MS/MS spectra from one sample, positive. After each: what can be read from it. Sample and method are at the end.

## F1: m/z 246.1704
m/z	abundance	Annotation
91.0544	0.07	C7H7+
109.1014	0.35	C8H13+
119.0857	0.10	C9H11+
136.1123	0.07	C9H14N+
137.0964	0.10	C9H13O+
154.1229	1.00	C9H16NO+
172.1333	0.08	C9H18NO2+
228.1599	0.22	C12H22NO3+
229.1438	0.09	C12H21O4+
246.1700	0.37	C12H24NO4+ (precursor)
Annotation: Ion formula C12H24NO4+; adduct and structure open. Confidence 1.00. Eluted at 152 s.

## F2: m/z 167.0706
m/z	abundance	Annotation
93.0700	0.07	C7H9+
107.0857	0.13
109.0650	0.12	C7H9O+
121.0650	0.37	C8H9O+
121.1013	0.10
123.0442	0.07	C7H7O2+
125.0599	0.07	C7H9O2+
149.0600	0.13	C9H9O2+
149.0963	0.07
167.0706	1.00	C9H11O3+ (precursor)
Annotation: Ion formula C9H11O3+; adduct and structure open. Confidence 1.00. Eluted at 148 s.

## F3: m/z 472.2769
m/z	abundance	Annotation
83.0495	0.17	C5H7O+
87.0443	0.52	C4H7O2+
89.0599	1.00	C4H9O2+
99.0444	0.32	C5H7O2+
111.0439	0.33	C6H7O2+
125.0598	0.14	C7H9O2+
133.0860	0.51	C6H13O3+
151.0965	0.09	C6H15O4+
155.0705	0.27	C8H11O3+
455.2498	0.45	C20H39O11+
Annotation: C20H42NO11+; most likely C20H38O11 as [M+NH4]+. No structure assigned. Confidence 0.94. Eluted at 152 s.
Possible structures for C20H38O11 [M+NH4]+ (probability): OCCOCCOCCOCCOC1COC2C(OCCOCCOCCO)COC12 (in silico) (12%); OCCOCCOCCOCCOC=COC=COCCOCCOCCOCCO (in silico) (3%); not listed (85%)

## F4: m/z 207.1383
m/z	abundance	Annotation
107.0857	0.11	C8H11+
119.0857	0.13	C9H11+
123.0806	0.11
147.0807	0.10	C10H11O+
147.1170	0.10	C11H15+
149.0964	0.60	C10H13O+
161.0964	0.16	C11H13O+
165.1277	0.12	C11H17O+
189.1276	0.12	C13H17O+
207.1383	1.00	C13H19O2+ (precursor)
Annotation: Ion formula C13H19O2+; adduct and structure open. Confidence 1.00. Eluted at 148 s.

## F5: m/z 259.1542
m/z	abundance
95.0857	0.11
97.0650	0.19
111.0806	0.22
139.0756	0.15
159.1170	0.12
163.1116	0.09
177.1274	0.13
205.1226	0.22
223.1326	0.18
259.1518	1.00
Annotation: Unassigned. Eluted at 150 s.

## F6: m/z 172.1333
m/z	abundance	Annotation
91.0544	0.07	C7H7+
93.0701	0.06	C7H9+
95.0857	0.09	C7H11+
109.1014	0.40	C8H13+
111.1170	0.05
119.0857	0.11	C9H11+
136.1123	0.07	C9H14N+
137.0963	0.12	C9H13O+
154.1229	1.00	C9H16NO+
172.1335	0.34	C9H18NO2+ (precursor)
Annotation: gabapentin, C9H17NO2, [M+H]+, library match (level 2). SMILES NCC1(CC(=O)O)CCCCC1. Eluted at 154 s.

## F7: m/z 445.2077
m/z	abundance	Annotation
83.0493	0.15
89.0599	0.26
111.0442	0.12	C6H7O2+
133.0860	0.20
147.0808	0.10	C10H11O+
175.0748	0.09	C11H11O2+
187.1116	0.11	C13H15O+
193.0868	0.20	C11H13O3+
247.1328	0.13	C15H19O3+
265.1438	1.00	C15H21O4+
Annotation: C21H32O10, [M+H]+: CC(C=CC1(O)C2(C)COC1(C)CC(OC1OC(CO)C(O)C(O)C1O)C2)=CC(=O)O or an isomer (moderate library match). Eluted at 151 s.

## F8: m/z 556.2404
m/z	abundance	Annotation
147.0443	0.10	C9H7O2+
149.0601	0.08	C9H9O2+
167.0705	0.39	C9H11O3+
175.0757	0.54	C11H11O2+
181.0862	0.50	C10H13O3+
193.0863	0.10	C11H13O3+
271.0962	0.09	C16H15O4+
301.1075	0.20	C17H17O5+
329.1387	0.27	C19H21O5+
347.1495	1.00	C19H23O6+
Annotation: C26H38NO12+; most likely C26H34O12 as [M+NH4]+. No structure assigned. Likely class: 2-arylbenzofuran flavonoids. Confidence 0.97. Eluted at 149 s.

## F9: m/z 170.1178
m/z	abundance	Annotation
79.0545	0.45	C6H7+
83.0858	0.60	C6H11+
97.1013	1.00	C7H13+
107.0857	0.92	C8H11+
124.0839	0.29
124.1123	0.55	C8H14N+
125.0963	0.98	C8H13O+
135.0806	0.50	C9H11O+
142.1228	0.32	C8H16NO+
170.1178	0.76	C9H16NO2+ (precursor)
Annotation: Ion formula C9H16NO2+; adduct and structure open. Confidence 1.00. Eluted at 151 s.
Possible structures for C9H17NO3 [M+H-H2O]+ (probability): 9-amino-9-oxononanoic acid, NC(=O)CCCCCCCC(=O)O (10%); not listed (90%)

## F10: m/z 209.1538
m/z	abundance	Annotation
99.0442	0.86	C5H7O2+
107.0857	0.64	C8H11+
109.0650	0.53	C7H9O+
123.0806	1.00
133.1014	0.61	C10H13+
149.0600	0.53
149.0964	0.63	C10H13O+
151.1120	0.99	C10H15O+
177.0549	0.51
209.1537	0.67	C13H21O2+ (precursor)
Annotation: Ion formula C13H21O2+; adduct and structure open. Confidence 1.00. Eluted at 153 s.

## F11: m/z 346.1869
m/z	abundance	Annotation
85.0287	0.16	C4H5O2+
86.0966	0.10
107.0493	1.00	C7H7O+
109.0649	0.04	C7H9O+
127.0393	0.05	C6H7O3+
143.1180	0.10
149.0964	0.24	C10H13O+
173.0599	0.06	C11H9O2+
215.1397	0.06
265.1432	0.04	C15H21O4+
Annotation: Ion formula C16H28NO7+; adduct and structure open. Confidence 1.00. Eluted at 150 s.

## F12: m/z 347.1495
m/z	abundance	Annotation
107.0493	0.29	C7H7O+
121.0650	0.23	C8H9O+
129.0700	0.24	C10H9+
147.0442	0.53	C9H7O2+
149.0600	0.32	C9H9O2+
167.0706	0.90	C9H11O3+
175.0757	1.00	C11H11O2+
181.0862	0.85	C10H13O3+
211.0758	0.25	C14H11O2+
301.1076	0.31	C17H17O5+
Annotation: Ion formula C19H23O6+; adduct and structure open. Confidence 1.00. Eluted at 148 s.

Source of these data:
Study organism: Homo sapiens
Mass spectrometer: Q Exactive
Preparation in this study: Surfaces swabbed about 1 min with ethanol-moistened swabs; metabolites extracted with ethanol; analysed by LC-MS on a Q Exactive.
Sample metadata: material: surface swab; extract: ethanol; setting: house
Title: Homechem LCMS data
Keywords: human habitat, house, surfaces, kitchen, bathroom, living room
